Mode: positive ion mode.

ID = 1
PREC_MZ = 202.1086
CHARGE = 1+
68.0501   39
79.0296   75 = C4H3N2+
81.0452   68 = C4H5N2+
93.0451   103 = C5H5N2+
95.0608   73 = C5H7N2+
97.0764   43 = C5H9N2+
110.0715   55 = C5H8N3+
114.9564   113
116.9519   46
120.0557   209 = C6H6N3+
121.0636   68
121.0759   34
122.0713   74 = C6H8N3+
124.0870   58 = C6H10N3+
128.1433   275
129.1469   35
132.9694   77
134.0711   97 = C7H8N3+
135.0664   38
136.0869   119 = C7H10N3+
148.0870   35
149.0821   38
160.0869   53 = C9H10N3+
160.9643   40
161.0820   999 = C8H9N4+
162.0772   48 = C7H8N5+
162.0851   60
162.0900   72
163.0977   109 = C8H11N4+
164.1056   50
175.0976   70 = C9H11N4+
178.9597   46
179.0925   185
180.9549   43
187.0973   41
202.1084   337 = precursor
END
The ion is C10H12N5+. Estimated probability 0.98. It comes off at 7.5 min.

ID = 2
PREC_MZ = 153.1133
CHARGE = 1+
54.0345   21
56.0502   43 = C3H6N+
58.0658   37
59.0611   62 = C2H7N2+
68.0501   89 = C4H6N+
69.0453   64 = C3H5N2+
70.0657   253 = C4H8N+
71.0609   123 = C3H7N2+
72.0814   98 = C4H10N+
83.0609   72 = C4H7N2+
84.0561   27
85.0765   153 = C4H9N2+
94.0655   26
95.0607   201 = C5H7N2+
96.0560   20
96.0811   32
97.0763   90 = C5H9N2+
98.0716   29
109.0762   118 = C6H9N2+
110.0714   363 = C5H8N3+
111.0792   199
111.0918   463 = C6H11N2+
112.0871   999 = C5H10N3+
113.0711   25
113.0904   43
113.1075   43 = C6H13N2+
114.1027   92 = C5H12N3+
122.0713   35
124.0868   25
126.1025   44 = C6H12N3+
136.0868   274 = C7H10N3+
137.1070   40
138.1025   28
153.1133   675 = precursor
END
The ion is C7H13N4+. Estimated probability 1.00. It comes off at 7.5 min.

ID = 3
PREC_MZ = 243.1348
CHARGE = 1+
70.0657   121 = C4H8N+
100.1125   100
107.0606   216 = C6H7N2+
109.0762   144 = C6H9N2+
110.0716   175 = C5H8N3+
114.9565   344
116.9519   218
120.0558   114 = C6H6N3+
122.0713   141 = C6H8N3+
134.0712   138 = C7H8N3+
136.0868   193 = C7H10N3+
148.0870   109 = C8H10N3+
153.0656   122
160.9647   118
161.0820   707 = C8H9N4+
162.0659   397 = C6H6N6+•
162.9067   374
163.1475   117
173.9721   102
175.0971   103 = C9H11N4+
178.9596   593
179.0928   148
180.9551   302
182.9604   98
187.0975   104 = C10H11N4+
202.1084   999 = C10H12N5+
203.1039   130 = C9H11N6+
203.9709   123
215.2227   97
216.1245   134 = C11H14N5+
219.9501   103
219.9774   101
220.1192   446
226.1803   115
233.8994   164
243.1351   217 = precursor
END
The ion is C12H15N6+. Another ion of the same compound would help confirm this. Estimated probability 0.96. It comes off at 7.5 min.

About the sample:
Species: Homo sapiens
Acquired on: Q Exactive
Study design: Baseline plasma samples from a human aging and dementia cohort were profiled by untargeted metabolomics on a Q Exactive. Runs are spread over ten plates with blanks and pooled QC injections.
Material: blood plasma
Dataset: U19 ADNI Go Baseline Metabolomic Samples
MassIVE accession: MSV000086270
